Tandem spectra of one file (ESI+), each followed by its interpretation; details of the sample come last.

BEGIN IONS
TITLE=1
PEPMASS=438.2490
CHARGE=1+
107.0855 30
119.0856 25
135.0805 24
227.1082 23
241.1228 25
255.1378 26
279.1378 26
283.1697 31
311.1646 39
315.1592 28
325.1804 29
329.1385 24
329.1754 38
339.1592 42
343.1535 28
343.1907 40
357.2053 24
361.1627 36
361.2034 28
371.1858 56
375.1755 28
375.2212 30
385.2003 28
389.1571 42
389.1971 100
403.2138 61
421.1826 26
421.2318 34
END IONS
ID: Ion C23H36NO7+, likely [M+NH4]+ of C23H32O7; structure open. Confidence 0.95. It comes off at 541 s.
Fragment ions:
389.1971 = C22H29O6+ loss of CH7NO
385.2003 = C23H29O5+ loss of 2 H2O + NH3
371.1858 = C22H27O5+ loss of CH9NO2
343.1907 = C21H27O4+ loss of C2H9NO3
343.1535 = C20H23O5+ loss of C3H13NO2
339.1592 = C21H23O4+ loss of C2H13NO3
329.1754 = C20H25O4+ loss of C3H11NO3
325.1804 = C21H25O3+ loss of C2H11NO4
311.1646 = C20H23O3+ loss of C3H13NO4
135.0805 = C9H11O+
119.0856 = C9H11+
107.0855 = C8H11+

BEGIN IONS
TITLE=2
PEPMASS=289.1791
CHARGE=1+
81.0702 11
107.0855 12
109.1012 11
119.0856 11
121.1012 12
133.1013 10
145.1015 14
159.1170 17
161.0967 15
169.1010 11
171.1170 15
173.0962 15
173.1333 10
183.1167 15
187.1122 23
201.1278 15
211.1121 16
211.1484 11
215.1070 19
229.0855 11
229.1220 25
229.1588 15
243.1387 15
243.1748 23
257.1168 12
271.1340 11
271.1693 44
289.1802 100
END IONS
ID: The ion is C18H25O3+. Confidence 1.00. It comes off at 544 s.
Fragment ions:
289.1802 = precursor
271.1693 = C18H23O2+ loss of H2O
243.1748 = C17H23O+ loss of CH2O2
243.1387 = C16H19O2+ loss of C2H6O
229.1588 = C16H21O+ loss of C2H4O2
229.1220 = C15H17O2+ loss of C3H8O
215.1070 = C14H15O2+ loss of C4H10O
211.1484 = C16H19+ loss of C2H6O3
211.1121 = C15H15O+ loss of C3H10O2
201.1278 = C14H17O+ loss of C4H8O2
187.1122 = C13H15O+ loss of C5H10O2
183.1167 = C14H15+ loss of C4H10O3
173.1333 = C13H17+ loss of C5H8O3
173.0962 = C12H13O+ loss of C6H12O2
171.1170 = C13H15+ loss of C5H10O3
169.1010 = C13H13+ loss of C5H12O3
161.0967 = C11H13O+ loss of C7H12O2
159.1170 = C12H15+ loss of C6H10O3
145.1015 = C11H13+ loss of C7H12O3
133.1013 = C10H13+ loss of C8H12O3
121.1012 = C9H13+ loss of C9H12O3
119.0856 = C9H11+ loss of C9H14O3
109.1012 = C8H13+ loss of C10H12O3
107.0855 = C8H11+ loss of C10H14O3
81.0702 = C6H9+

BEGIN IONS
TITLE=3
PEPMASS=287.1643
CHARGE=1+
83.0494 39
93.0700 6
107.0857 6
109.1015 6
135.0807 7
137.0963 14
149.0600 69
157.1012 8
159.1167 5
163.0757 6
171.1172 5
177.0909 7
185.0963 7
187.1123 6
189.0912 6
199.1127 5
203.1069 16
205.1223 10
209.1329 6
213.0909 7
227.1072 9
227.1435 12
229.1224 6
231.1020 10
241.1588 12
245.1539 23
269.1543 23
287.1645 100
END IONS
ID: The ion is C18H23O3+. Confidence 1.00. It comes off at 546 s.
Fragment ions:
287.1645 = precursor
269.1543 = C18H21O2+ loss of H2O
245.1539 = C16H21O2+ loss of C2H2O
241.1588 = C17H21O+ loss of CH2O2
231.1020 = C14H15O3+ loss of C4H8
229.1224 = C15H17O2+ loss of C3H6O
227.1435 = C16H19O+ loss of C2H4O2
227.1072 = C15H15O2+ loss of C3H8O
213.0909 = C14H13O2+ loss of C4H10O
209.1329 = C16H17+ loss of C2H6O3
205.1223 = C13H17O2+ loss of C5H6O
203.1069 = C13H15O2+ loss of C5H8O
199.1127 = C14H15O+ loss of C4H8O2
189.0912 = C12H13O2+ loss of C6H10O
187.1123 = C13H15O+ loss of C5H8O2
185.0963 = C13H13O+ loss of C5H10O2
177.0909 = C11H13O2+ loss of C7H10O
171.1172 = C13H15+ loss of C5H8O3
163.0757 = C10H11O2+ loss of C8H12O
159.1167 = C12H15+ loss of C6H8O3
157.1012 = C12H13+ loss of C6H10O3
149.0600 = C9H9O2+ loss of C9H14O
137.0963 = C9H13O+ loss of C9H10O2
135.0807 = C9H11O+ loss of C9H12O2
109.1015 = C8H13+ loss of C10H10O3
107.0857 = C8H11+ loss of C10H12O3
93.0700 = C7H9+ loss of C11H14O3
83.0494 = C5H7O+

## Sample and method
Source given for the study: Ocean Environmental Samples
Mass spectrometer: Q Exactive
Study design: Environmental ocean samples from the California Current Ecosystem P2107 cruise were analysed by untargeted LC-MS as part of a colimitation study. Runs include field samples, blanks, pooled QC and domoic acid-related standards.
Sample metadata: method: Q Exactive
Dataset: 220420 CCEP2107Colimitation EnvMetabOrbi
